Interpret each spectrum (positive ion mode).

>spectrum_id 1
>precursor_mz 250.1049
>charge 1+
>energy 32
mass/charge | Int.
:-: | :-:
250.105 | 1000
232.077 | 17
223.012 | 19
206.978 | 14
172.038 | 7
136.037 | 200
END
C11H17NNaO4+; most likely C11H17NO4 as [M+Na]+. No structure assigned. Estimated probability 0.92. Elutes at 547 s.

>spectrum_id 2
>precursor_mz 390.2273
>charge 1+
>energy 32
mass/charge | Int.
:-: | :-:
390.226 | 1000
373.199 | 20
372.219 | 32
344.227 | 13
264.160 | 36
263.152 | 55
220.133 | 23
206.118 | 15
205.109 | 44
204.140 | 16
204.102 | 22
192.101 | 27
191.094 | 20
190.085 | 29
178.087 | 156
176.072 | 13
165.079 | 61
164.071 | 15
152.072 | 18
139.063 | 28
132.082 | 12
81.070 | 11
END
The ion is C22H32NO5+. Estimated probability 0.95. Elutes at 547 s.

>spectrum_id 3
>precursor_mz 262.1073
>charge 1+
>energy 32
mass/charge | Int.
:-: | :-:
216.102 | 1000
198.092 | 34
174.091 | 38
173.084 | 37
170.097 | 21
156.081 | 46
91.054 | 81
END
Main product ions: 216.102 C13H14NO2+, 156.081 C11H10N+, 91.054 C7H7+. C14H16NO4+; most likely C14H15NO4 as [M+H]+. No structure assigned. Estimated probability 0.96. Elutes at 547 s.

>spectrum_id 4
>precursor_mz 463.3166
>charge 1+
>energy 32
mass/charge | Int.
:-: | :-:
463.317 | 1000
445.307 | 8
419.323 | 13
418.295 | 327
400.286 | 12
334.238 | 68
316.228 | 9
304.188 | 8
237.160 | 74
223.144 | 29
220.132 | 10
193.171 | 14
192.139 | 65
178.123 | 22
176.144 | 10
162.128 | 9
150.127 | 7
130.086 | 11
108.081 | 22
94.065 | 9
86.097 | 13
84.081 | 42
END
Fragment formulas: 418.295 C25H40NO4+, 237.160 C13H21N2O2+. Tentative composition C26H43N2O5+. Estimated probability 0.75. Elutes at 550 s.

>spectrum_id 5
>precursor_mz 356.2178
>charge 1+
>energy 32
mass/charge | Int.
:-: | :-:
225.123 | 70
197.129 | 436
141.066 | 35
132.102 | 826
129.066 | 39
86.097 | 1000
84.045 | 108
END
The ion is C17H30N3O5+. Estimated probability 1.00. Elutes at 550 s.

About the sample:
Sample origin: Homo sapiens
Instrument: Thermo Q Exactive HF-X Orbitrap
Study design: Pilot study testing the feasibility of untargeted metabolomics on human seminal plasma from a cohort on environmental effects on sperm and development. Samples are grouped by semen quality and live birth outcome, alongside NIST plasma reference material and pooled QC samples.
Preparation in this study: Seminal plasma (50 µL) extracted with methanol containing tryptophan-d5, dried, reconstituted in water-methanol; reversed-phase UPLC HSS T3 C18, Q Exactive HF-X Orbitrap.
Birth outcome: Not-live birth
Material: seminal plasma
Clinical group: low semen quality
This injection: chromatography: Reversed phase; Acquity UPLC HSS T3 C18 (100 x 2.1mm, 1.8um)
Project: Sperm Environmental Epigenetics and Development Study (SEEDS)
